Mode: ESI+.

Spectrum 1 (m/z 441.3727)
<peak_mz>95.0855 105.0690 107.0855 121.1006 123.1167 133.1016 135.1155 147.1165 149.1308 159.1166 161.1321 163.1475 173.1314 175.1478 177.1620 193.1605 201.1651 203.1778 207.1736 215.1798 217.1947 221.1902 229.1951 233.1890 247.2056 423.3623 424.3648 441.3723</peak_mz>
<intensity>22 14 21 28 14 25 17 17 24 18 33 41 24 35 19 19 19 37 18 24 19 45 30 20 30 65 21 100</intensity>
<ann>"C7H11+" "C8H9+" "C8H11+" "C9H13+" "C9H15+" "C10H13+" "" "C11H15+" "" "C12H15+" "C12H17+" "C12H19+" "C13H17+" "C13H19+" "" "" "" "" "C14H23O+" "C16H23+" "C16H25+" "C15H25O+" "C17H25+" "C16H25O+" "C17H27O+" "C30H47O+ (H2O lost)" "" "precursor"</ann>
Identity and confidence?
The ion is C30H49O2+. Likely class: Prenol lipids. Eluted at 8.2 min.

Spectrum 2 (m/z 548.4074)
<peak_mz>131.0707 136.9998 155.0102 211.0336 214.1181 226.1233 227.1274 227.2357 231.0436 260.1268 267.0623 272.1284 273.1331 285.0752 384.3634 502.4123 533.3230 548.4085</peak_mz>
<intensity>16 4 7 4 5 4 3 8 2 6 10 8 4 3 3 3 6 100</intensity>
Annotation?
Not annotated. Eluted at 8.7 min.

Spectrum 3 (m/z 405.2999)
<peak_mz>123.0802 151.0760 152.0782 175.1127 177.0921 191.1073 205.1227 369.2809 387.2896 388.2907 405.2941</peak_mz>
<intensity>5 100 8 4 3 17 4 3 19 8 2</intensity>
<ann>"C8H11O+" "C9H11O2+" "" "" "" "C12H15O2+" "" "" "C25H39O3+ (H2O lost)" "" ""</ann>
Which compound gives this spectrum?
Ion C25H41O4+, likely [M+H]+ of C25H40O4; structure open. Likely class: Prenol lipids. Eluted at 8.8 min.
Ranked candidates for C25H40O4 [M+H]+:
  11'-Carboxy-gamma-chromanol, Cc1c(O)cc2c(c1C)OC(C)(CCCC(C)CCCC(C)CCC(=O)O)CC2: 0.56
  not listed: 0.44

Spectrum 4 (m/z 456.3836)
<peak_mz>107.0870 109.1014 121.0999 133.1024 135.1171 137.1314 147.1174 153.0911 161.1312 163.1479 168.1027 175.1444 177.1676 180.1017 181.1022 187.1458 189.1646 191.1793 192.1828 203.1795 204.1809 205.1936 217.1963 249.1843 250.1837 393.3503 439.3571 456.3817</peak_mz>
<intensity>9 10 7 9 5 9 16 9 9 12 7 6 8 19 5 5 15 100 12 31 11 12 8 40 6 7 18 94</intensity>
<ann>"" "C8H13+" "" "" "C10H15+" "C10H17+" "C11H15+" "C9H13O2+" "" "C12H19+" "C9H14NO2+" "" "" "C10H14NO2+" "" "" "C14H21+" "C14H23+" "" "C15H23+" "" "" "" "C16H25O2+" "" "C29H45+ (CH5NO2 lost)" "C30H47O2+ (NH3 lost)" "precursor"</ann>
Annotation?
The ion is C30H50NO2+. Eluted at 8.9 min.

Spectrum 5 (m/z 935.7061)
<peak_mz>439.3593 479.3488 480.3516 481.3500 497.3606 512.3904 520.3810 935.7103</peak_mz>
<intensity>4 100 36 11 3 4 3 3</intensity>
<ann>"" "C30H48NaO3+" "" "" "" "" "" "precursor"</ann>
Annotation?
The ion is C60H96NaO6+. Eluted at 9.2 min.

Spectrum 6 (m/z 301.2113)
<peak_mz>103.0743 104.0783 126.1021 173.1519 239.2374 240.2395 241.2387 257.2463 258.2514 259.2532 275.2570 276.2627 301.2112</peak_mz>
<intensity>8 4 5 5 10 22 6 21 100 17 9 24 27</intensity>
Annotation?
Unknown. Eluted at 10.0 min.

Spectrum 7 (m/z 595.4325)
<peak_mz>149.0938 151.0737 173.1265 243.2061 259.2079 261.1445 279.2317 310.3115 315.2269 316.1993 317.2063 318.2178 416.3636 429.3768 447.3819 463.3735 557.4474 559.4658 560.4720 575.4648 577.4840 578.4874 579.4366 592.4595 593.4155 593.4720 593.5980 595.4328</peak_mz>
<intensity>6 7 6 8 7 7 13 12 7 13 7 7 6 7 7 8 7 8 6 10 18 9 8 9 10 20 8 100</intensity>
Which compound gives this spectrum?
Not annotated. Eluted at 10.9 min.

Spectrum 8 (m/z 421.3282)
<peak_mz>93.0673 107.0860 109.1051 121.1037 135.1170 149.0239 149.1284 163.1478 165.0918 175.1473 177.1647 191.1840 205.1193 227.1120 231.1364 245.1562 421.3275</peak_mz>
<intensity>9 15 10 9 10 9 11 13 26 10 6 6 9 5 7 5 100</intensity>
<ann>"" "C8H11+" "" "" "C10H15+" "" "" "C12H19+" "C10H13O2+" "C13H19+" "" "" "C11H18NaO2+" "" "" "" "precursor"</ann>
Best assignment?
Ion C24H46NaO4+, likely [M+Na]+ of C24H46O4; structure open. Likely class: Fatty Acyls. This ion alone may not settle the call. Eluted at 11.8 min.

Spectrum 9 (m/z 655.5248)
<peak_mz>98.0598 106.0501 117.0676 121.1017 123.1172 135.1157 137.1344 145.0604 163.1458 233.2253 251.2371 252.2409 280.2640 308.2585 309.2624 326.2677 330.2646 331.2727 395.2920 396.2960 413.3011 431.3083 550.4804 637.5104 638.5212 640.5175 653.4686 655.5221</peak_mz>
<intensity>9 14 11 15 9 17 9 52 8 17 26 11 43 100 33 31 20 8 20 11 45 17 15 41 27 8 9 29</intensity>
<ann>"C5H8NO+" "C3H8NO3+" "" "C9H13+" "C9H15+" "" "" "C5H9N2O3+" "" "C17H29+" "C17H31O+" "" "C18H34NO+" "C19H34NO2+" "" "C19H36NO3+" "C18H36NO4+" "C21H35N2O+" "C22H39N2O4+" "C19H42NO7+" "C22H41N2O5+" "" "C34H64NO4+" "" "C37H70N2O6+•" "" "" "precursor"</ann>
Best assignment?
Ion C37H71N2O7+, likely [M+H]+ of C37H70N2O7; structure open. Likely class: Carboxylic acids and derivatives. Eluted at 12.7 min.
Ranked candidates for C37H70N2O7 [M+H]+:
  CC(C)CCCCCCCCCCCC(=O)OC(CCCCCCCCCCCC(C)C)CC(=O)NCC(=O)NC(CO)C(=O)O: 0.49
  NAGlySer 15:0/17:0, CCCCCCCCCCCCCCC(=O)OC(CCCCCCCC)CCCCCCCC(=O)NCC(=O)NC(CO)C(=O)O: 0.05
  not listed: 0.46

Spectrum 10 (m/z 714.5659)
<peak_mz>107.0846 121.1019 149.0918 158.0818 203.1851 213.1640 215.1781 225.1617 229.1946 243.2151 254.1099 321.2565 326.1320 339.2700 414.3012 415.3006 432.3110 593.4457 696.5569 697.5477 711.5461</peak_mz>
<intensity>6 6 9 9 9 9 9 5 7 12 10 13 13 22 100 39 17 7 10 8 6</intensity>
<ann>"C8H11+" "C9H13+" "" "C7H12NO3+" "" "C16H21+" "C16H23+" "" "C17H25+" "" "" "C24H33+" "" "" "C26H40NO3+" "" "C26H42NO4+" "" "C44H74NO5+ (H2O lost)" "" ""</ann>
What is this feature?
The ion is C44H76NO6+. Likely class: Steroids and steroid derivatives. Eluted at 13.1 min.

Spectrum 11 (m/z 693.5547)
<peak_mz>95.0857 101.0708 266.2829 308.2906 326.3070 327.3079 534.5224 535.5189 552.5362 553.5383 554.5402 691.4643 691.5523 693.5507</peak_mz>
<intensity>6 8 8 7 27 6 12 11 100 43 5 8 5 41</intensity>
<ann>"C7H11+" "C4H9N2O+" "C18H36N+" "" "" "" "C35H68NO2+" "C34H67N2O2+" "C35H70NO3+" "" "" "" "" "precursor"</ann>
Best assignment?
Lipid PE-Cer 35:0;O3 (C37H77N2O7P, [M+H]+); chains and positions are not fixed. Eluted at 13.6 min.

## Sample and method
Species: Homo sapiens
Instrument: maXis
Study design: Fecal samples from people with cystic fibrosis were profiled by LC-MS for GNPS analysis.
Clinical group: cystic fibrosis
Material: feces
Study: CF Fecal study
Repository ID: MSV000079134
